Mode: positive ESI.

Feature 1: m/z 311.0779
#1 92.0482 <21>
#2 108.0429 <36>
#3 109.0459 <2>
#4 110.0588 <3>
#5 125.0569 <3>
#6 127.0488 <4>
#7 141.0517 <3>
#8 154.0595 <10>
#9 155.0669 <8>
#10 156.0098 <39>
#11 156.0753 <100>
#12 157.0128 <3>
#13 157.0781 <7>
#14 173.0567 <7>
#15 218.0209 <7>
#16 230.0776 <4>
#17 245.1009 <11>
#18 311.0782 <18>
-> Putatively Sulfadimethoxine (C12H14N4O4S, [M+H]+): COc1cc(NS(=O)(=O)c2ccc(N)cc2)nc(OC)n1 The isomer Sulfadoxine (COc1ncnc(NS(=O)(=O)c2ccc(N)cc2)c1OC) fits about as well. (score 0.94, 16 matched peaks). Retention time: 3.9 min.
Annotated peaks: 311.0782 C12H15N4O4S+ precursor; 245.1009 C12H13N4O2+ loss of H2O2S; 156.0753 C6H10N3O2+ loss of C6H5NO2S; 156.0098 C6H6NO2S+ loss of C6H9N3O2; 154.0595 C6H8N3O2+ loss of C6H7NO2S; 127.0488 C5H7N2O2+ loss of C7H8N2O2S; 110.0588 C6H8NO+; 108.0429 C6H6NO+; 92.0482 C6H6N+

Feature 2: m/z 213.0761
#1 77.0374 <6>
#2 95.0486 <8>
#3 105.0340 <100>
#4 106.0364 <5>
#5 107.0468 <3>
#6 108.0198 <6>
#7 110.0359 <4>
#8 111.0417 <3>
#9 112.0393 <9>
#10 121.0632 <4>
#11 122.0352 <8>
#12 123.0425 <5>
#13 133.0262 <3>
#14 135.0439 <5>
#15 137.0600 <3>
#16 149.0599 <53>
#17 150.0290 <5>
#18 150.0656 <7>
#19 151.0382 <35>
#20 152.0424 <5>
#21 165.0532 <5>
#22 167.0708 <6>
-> Ion C10H13O5+, likely [M+H]+ of C10H12O5; structure open. Retention time: 0.9 min.
Annotated peaks: 167.0708 C9H11O3+ loss of CH2O2; 165.0532 C9H9O3+ loss of CH4O2; 151.0382 C8H7O3+ loss of C2H6O2; 149.0599 C9H9O2+ loss of CH2O2 + H2O; 135.0439 C8H7O2+ loss of C2H6O3; 123.0425 C7H7O2+ loss of C3H6O3; 105.0340 C7H5O+ loss of C3H8O4; 95.0486 C6H7O+ loss of C4H6O4; 77.0374 C6H5+ loss of C4H8O5

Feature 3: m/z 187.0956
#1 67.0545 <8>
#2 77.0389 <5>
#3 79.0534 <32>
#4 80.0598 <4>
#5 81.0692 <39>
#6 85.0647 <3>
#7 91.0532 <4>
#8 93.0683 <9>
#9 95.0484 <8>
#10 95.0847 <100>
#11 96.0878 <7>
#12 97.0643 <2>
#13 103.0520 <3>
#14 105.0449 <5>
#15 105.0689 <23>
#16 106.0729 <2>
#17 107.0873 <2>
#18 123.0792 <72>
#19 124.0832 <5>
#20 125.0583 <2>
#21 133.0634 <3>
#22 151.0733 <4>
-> Ion C9H15O4+, likely [M+H]+ of C9H14O4; structure open. Retention time: 2.6 min.
Annotated peaks: 123.0792 C8H11O+ loss of CH2O2 + H2O; 105.0689 C8H9+ loss of CH6O4; 95.0847 C7H11+ loss of C2H4O4; 95.0484 C6H7O+ loss of C3H8O3; 93.0683 C7H9+ loss of C2H6O4; 81.0692 C6H9+ loss of C3H6O4; 79.0534 C6H7+ loss of C3H8O4; 77.0389 C6H5+ loss of C3H10O4; 67.0545 C5H7+ loss of C4H8O4

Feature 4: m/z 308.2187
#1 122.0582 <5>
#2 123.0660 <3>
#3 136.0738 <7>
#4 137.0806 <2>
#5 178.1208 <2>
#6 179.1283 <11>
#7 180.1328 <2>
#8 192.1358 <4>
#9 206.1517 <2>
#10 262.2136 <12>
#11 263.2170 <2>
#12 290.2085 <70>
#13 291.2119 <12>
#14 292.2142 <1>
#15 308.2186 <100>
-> Ion C18H30NO3+, likely [M+H]+ of C18H29NO3; structure open. Retention time: 4.2 min.
Annotated peaks: 308.2186 C18H30NO3+ precursor; 290.2085 C18H28NO2+ loss of H2O; 262.2136 C17H28NO+ loss of CH2O2; 192.1358 C12H18NO+ loss of C6H12O2; 136.0738 C8H10NO+ loss of C10H20O2; 122.0582 C7H8NO+ loss of C11H22O2
Chance of each structure for C18H29NO3 [M+H]+: 0.07 1-hydroxy-12-(5-hydroxy-6-methylpyridin-2-yl)dodecan-6-one, Cc1nc(CCCCCCC(=O)CCCCCO)ccc1O; 0.06 CCCCCc1nc(CCCCCCCC(=O)O)ccc1O (in silico); 0.87 something else

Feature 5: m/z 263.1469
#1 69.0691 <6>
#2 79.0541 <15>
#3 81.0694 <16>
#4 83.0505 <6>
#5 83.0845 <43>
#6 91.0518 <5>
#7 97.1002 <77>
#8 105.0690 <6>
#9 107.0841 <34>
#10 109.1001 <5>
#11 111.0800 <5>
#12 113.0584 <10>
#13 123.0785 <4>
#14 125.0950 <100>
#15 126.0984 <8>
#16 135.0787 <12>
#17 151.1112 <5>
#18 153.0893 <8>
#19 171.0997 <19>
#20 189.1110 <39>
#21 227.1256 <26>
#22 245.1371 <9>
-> Level 3: C12H22O6 | [M+H]+ | MG 9:1;O2 or isomer. The places of the oxygens and of any double bond are not determined. Retention time: 3.5 min.
Annotated peaks: 245.1371 C12H21O5+ loss of H2O; 227.1256 C12H19O4+ loss of 2 H2O; 189.1110 C9H17O4+ loss of C3H6O2; 171.0997 C9H15O3+ loss of C3H8O3; 153.0893 C9H13O2+ loss of C3H10O4; 135.0787 C9H11O+ loss of C3H12O5; 125.0950 C8H13O+ loss of C4H10O5; 111.0800 C7H11O+ loss of C5H12O5; 109.1001 C8H13+ loss of C4H10O6; 107.0841 C8H11+ loss of C4H12O6; 97.1002 C7H13+ loss of C5H10O6; 91.0518 C7H7+ loss of C5H16O6; 83.0845 C6H11+ loss of C6H12O6; 83.0505 C5H7O+ loss of C7H16O5; 81.0694 C6H9+ loss of C6H14O6; 79.0541 C6H7+ loss of C6H16O6; 69.0691 C5H9+ loss of C7H14O6

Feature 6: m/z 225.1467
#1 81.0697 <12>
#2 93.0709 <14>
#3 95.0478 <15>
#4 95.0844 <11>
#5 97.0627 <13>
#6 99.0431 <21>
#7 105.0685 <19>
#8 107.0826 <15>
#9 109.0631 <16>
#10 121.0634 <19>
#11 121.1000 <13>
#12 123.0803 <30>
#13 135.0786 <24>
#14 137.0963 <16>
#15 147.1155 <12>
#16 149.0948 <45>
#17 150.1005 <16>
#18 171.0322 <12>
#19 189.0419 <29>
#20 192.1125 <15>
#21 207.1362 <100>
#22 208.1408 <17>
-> Ion C13H21O3+, likely [M+H]+ of C13H20O3; structure open. Retention time: 3.6 min.
Annotated peaks: 207.1362 C13H19O2+ loss of H2O; 149.0948 C10H13O+ loss of C3H8O2; 147.1155 C11H15+ loss of C2H6O3; 137.0963 C9H13O+ loss of C4H8O2; 135.0786 C9H11O+ loss of C4H10O2; 123.0803 C8H11O+ loss of C5H10O2; 121.1000 C9H13+ loss of C4H8O3; 121.0634 C8H9O+ loss of C5H12O2; 109.0631 C7H9O+ loss of C6H12O2; 105.0685 C8H9+ loss of C5H12O3; 99.0431 C5H7O2+ loss of C8H14O; 97.0627 C6H9O+ loss of C7H12O2; 95.0844 C7H11+ loss of C6H10O3; 95.0478 C6H7O+ loss of C7H14O2; 93.0709 C7H9+ loss of C6H12O3; 81.0697 C6H9+ loss of C7H12O3

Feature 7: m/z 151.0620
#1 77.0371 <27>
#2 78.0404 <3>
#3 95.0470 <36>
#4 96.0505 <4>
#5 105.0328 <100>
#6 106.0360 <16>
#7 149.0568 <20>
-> Ion C6H7N4O+, likely [M+H]+ of C6H6N4O; structure open. Retention time: 6.0 min.

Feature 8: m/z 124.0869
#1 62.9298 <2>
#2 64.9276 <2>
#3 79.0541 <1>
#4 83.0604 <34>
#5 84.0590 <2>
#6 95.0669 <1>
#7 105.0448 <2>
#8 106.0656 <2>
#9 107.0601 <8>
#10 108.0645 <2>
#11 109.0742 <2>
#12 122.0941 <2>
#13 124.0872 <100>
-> Composition C6H10N3+; not identified further. Retention time: 12.2 min.
Annotated peaks: 124.0872 C6H10N3+ precursor; 107.0601 C6H7N2+ loss of NH3; 83.0604 C4H7N2+ loss of C2H3N

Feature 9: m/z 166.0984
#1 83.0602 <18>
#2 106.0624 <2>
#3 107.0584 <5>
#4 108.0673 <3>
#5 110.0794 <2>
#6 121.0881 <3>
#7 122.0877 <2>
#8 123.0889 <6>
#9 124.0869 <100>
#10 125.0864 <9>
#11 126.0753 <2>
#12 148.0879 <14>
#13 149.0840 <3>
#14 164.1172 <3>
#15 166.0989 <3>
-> Ion C8H12N3O+, likely [M+H]+ of C8H11N3O; structure open. Retention time: 12.2 min.
Annotated peaks: 148.0879 C8H10N3+ loss of H2O; 124.0869 C6H10N3+ loss of C2H2O; 107.0584 C6H7N2+ loss of C2H5NO; 83.0602 C4H7N2+ loss of C4H5NO
Chance of each structure for C8H11N3O [M+H]+: 0.05 N-(4,6-dimethylpyrimidin-2-yl)acetamide, CC(=O)Nc1nc(C)cc(C)n1; 0.05 N-(2,5-dimethylpyrimidin-4-yl)acetamide, CC(=O)Nc1nc(C)ncc1C (in silico); 0.90 something else

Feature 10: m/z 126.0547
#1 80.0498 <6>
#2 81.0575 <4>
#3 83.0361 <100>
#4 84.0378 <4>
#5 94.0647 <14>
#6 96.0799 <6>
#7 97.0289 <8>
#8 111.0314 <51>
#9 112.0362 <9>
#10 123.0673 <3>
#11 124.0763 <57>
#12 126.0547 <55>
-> Ion C6H8NO2+, likely [M+H]+ of C6H7NO2; structure open. Retention time: 0.4 min.
Annotated peaks: 126.0547 C6H8NO2+ precursor; 97.0289 C5H5O2+ loss of CH3N; 80.0498 C5H6N+ loss of CH2O2

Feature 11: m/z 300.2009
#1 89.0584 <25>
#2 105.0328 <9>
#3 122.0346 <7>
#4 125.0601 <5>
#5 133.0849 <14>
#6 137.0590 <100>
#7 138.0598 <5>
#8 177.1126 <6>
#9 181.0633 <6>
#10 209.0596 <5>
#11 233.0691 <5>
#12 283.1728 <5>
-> Hexaethylene glycol, OCCOCCOCCOCCOCCOCCO; C12H26O7, [M+NH4]+. No standard was run. Likely class: Organooxygen compounds. Retention time: 2.1 min.
Annotated peaks: 283.1728 C12H27O7+ loss of NH3; 137.0590 C8H9O2+ loss of C4H21NO5; 133.0849 C6H13O3+ (piece *CCOCCOCCO); 125.0601 C7H9O2+ loss of C5H21NO5; 105.0328 C7H5O+ loss of C5H25NO6; 89.0584 C4H9O2+ (piece *CCOCCO)
Chance of each structure for C12H26O7 [M+NH4]+: 0.94 Hexaethylene glycol, OCCOCCOCCOCCOCCOCCO; 0.06 something else

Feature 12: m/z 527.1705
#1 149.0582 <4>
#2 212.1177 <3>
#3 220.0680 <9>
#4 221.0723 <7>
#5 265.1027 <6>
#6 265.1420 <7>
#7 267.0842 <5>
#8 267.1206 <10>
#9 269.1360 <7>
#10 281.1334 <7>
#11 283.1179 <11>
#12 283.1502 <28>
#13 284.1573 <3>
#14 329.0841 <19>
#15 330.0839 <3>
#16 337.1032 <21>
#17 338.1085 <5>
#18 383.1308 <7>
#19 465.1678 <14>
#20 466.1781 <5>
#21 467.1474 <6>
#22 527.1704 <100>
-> Ion C22H32NaO13+, likely [M+Na]+ of C22H32O13; structure open. Likely class: Saccharolipids. Retention time: 2.8 min.
Annotated peaks: 527.1704 C22H32NaO13+ precursor; 467.1474 C20H28NaO11+ loss of C2H4O2; 465.1678 C21H30NaO10+ loss of CH2O3; 337.1032 C20H17O5+ loss of C2H15NaO8; 283.1179 C14H19O6+
Chance of each structure for C22H32O13 [M+Na]+: 0.17 COc1cc(CC(O)CO)ccc1OC1OC(COC(=O)CC(C)(O)CC(=O)O)C(O)C(O)C1O (in silico); 0.83 something else

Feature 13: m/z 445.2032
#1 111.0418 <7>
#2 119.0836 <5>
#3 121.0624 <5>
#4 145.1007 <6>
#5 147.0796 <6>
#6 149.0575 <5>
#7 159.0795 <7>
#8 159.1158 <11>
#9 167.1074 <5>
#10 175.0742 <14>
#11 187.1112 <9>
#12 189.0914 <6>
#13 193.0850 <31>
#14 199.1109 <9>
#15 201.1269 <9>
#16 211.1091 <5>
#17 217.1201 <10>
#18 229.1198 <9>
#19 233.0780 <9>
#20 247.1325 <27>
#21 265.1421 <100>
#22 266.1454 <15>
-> [M+H]+ of C21H32O10; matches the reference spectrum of CC(C=CC1(O)C2(C)COC1(C)CC(OC1OC(CO)C(O)C(O)C1O)C2)=CC(=O)O. Stereochemistry is not determined. Retention time: 2.9 min.
Annotated peaks: 265.1421 C15H21O4+ loss of C6H12O6; 247.1325 C15H19O3+ loss of C6H14O7; 229.1198 C15H17O2+; 217.1201 C14H17O2+; 211.1091 C15H15O+; 201.1269 C14H17O+; 199.1109 C14H15O+; 193.0850 C11H13O3+; 189.0914 C12H13O2+; 187.1112 C13H15O+; 175.0742 C11H11O2+; 159.1158 C12H15+; 159.0795 C11H11O+; 147.0796 C10H11O+; 145.1007 C11H13+; 121.0624 C8H9O+; 119.0836 C9H11+; 111.0418 C6H7O2+

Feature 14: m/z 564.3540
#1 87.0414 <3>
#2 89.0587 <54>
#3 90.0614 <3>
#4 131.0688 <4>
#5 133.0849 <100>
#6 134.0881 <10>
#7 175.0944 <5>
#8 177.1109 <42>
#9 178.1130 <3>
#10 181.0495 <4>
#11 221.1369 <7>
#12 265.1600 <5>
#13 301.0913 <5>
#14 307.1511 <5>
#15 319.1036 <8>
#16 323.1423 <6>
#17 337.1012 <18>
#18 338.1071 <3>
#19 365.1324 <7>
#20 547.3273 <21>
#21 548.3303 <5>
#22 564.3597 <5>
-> Tentative: dodecaethylene glycol (C24H50O13, [M+NH4]+), C(COCCOCCOCCOCCOCCOCCOCCO)OCCOCCOCCOCCO, or a close isomer. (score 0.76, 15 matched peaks). Retention time: 3.3 min.
Annotated peaks: 564.3597 C24H54NO13+ precursor; 221.1369 C10H21O5+; 177.1109 C8H17O4+; 175.0944 C8H15O4+; 133.0849 C6H13O3+; 131.0688 C6H11O3+; 89.0587 C4H9O2+

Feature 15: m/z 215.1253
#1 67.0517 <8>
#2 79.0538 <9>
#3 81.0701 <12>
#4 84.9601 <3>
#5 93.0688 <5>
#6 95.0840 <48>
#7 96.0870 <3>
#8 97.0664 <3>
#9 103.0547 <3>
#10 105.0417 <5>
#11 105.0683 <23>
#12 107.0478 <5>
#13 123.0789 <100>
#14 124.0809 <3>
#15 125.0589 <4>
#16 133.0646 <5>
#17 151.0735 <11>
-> Ion C11H19O4+, likely [M+H]+ of C11H18O4; structure open. Retention time: 4.0 min.
Annotated peaks: 151.0735 C9H11O2+ loss of C2H8O2; 133.0646 C9H9O+ loss of C2H10O3; 125.0589 C7H9O2+ loss of C4H10O2; 123.0789 C8H11O+ loss of C3H8O3; 107.0478 C7H7O+ loss of C4H12O3; 105.0683 C8H9+ loss of C3H10O4; 95.0840 C7H11+ loss of C4H8O4; 93.0688 C7H9+ loss of C4H10O4; 81.0701 C6H9+ loss of C5H10O4; 79.0538 C6H7+ loss of C5H12O4

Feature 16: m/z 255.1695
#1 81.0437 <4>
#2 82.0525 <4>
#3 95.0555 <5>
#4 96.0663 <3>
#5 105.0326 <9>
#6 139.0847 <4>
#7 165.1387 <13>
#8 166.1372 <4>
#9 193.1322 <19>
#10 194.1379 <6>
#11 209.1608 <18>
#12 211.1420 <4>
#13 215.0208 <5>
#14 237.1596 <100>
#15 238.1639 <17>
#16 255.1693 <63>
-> Best formula C13H22N2O3 as [M+H]+; not identified further. Retention time: 2.3 min.
Annotated peaks: 255.1693 C13H23N2O3+ precursor; 237.1596 C13H21N2O2+ loss of H2O; 193.1322 C11H17N2O+ loss of C2H6O2; 165.1387 C10H17N2+ loss of C3H6O3; 139.0847 C7H11N2O+ loss of C6H12O2; 105.0326 C7H5O+ loss of C6H18N2O2; 81.0437 C4H5N2+ loss of C9H18O3

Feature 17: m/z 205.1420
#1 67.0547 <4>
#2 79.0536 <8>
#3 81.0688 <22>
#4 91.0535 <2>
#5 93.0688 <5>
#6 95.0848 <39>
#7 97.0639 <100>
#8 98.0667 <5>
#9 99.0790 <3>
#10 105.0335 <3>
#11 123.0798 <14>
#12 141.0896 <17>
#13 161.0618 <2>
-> Ion C10H21O4+, likely [M+H]+ of C10H20O4; structure open. Retention time: 3.1 min.
Annotated peaks: 141.0896 C8H13O2+ loss of C2H8O2; 123.0798 C8H11O+ loss of C2H10O3; 97.0639 C6H9O+ loss of C4H12O3; 95.0848 C7H11+ loss of C3H10O4; 93.0688 C7H9+ loss of C3H12O4; 81.0688 C6H9+ loss of C4H12O4; 79.0536 C6H7+ loss of C4H14O4

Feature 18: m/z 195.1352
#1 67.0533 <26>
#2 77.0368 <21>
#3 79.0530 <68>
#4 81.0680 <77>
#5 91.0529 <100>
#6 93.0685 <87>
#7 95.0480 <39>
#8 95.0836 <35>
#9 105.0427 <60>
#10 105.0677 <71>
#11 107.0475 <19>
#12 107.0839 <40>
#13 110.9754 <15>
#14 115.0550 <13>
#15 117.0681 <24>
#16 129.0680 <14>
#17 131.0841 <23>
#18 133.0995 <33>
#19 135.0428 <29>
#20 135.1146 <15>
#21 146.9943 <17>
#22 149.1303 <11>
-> Composition C12H19O2+; not identified further. Retention time: 4.7 min.
Annotated peaks: 149.1303 C11H17+ loss of CH2O2; 135.1146 C10H15+ loss of C2H4O2; 133.0995 C10H13+ loss of C2H6O2; 131.0841 C10H11+ loss of C2H8O2; 129.0680 C10H9+ loss of C2H10O2; 117.0681 C9H9+ loss of C3H10O2; 115.0550 C9H7+ loss of C3H12O2; 107.0839 C8H11+ loss of C4H8O2; 105.0677 C8H9+ loss of C4H10O2; 95.0836 C7H11+ loss of C5H8O2; 95.0480 C6H7O+ loss of C6H12O; 93.0685 C7H9+ loss of C5H10O2; 91.0529 C7H7+ loss of C5H12O2; 81.0680 C6H9+ loss of C6H10O2; 79.0530 C6H7+ loss of C6H12O2; 77.0368 C6H5+ loss of C6H14O2; 67.0533 C5H7+ loss of C7H12O2

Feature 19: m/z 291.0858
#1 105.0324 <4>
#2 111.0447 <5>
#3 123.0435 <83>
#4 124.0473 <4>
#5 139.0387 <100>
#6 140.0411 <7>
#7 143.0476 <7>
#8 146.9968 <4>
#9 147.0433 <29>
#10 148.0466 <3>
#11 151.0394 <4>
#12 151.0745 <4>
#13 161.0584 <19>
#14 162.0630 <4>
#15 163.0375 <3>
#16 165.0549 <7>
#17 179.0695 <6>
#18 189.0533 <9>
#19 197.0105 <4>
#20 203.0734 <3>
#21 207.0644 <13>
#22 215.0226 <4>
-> Neutral formula C15H14O6 ([M+H]+); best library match epicatechin, SMILES Oc1cc(O)c2c(c1)OC(c1ccc(O)c(O)c1)C(O)C2. The isomer 3`,4,4`,5,7-Pentahydroxyflavan (Oc1cc(O)c2c(c1)OC(c1ccc(O)c(O)c1)CC2O) fits about as well. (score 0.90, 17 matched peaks). Retention time: 1.5 min.
Annotated peaks: 207.0644 C11H11O4+ loss of C4H4O2; 189.0533 C11H9O3+ loss of C4H6O3; 179.0695 C10H11O3+ loss of C5H4O3; 165.0549 C9H9O3+ loss of C6H6O3; 163.0375 C9H7O3+ loss of C6H8O3; 161.0584 C10H9O2+ loss of C5H6O4; 151.0394 C8H7O3+ loss of C7H8O3; 147.0433 C9H7O2+ loss of C6H8O4; 143.0476 C10H7O+ loss of C5H8O5; 139.0387 C7H7O3+ loss of C8H8O3; 123.0435 C7H7O2+ loss of C8H8O4; 111.0447 C6H7O2+ loss of C9H8O4

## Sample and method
Source: Homo sapiens
Mass spectrometer: maXis
Preparation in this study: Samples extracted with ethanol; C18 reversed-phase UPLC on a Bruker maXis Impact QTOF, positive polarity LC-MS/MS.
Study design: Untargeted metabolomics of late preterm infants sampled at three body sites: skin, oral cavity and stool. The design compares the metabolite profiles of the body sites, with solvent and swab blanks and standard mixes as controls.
Clinical group: healthy late preterm infant
Method: C18 RP-UPLC maXis Impact positive mode
Material: oral cavity swab
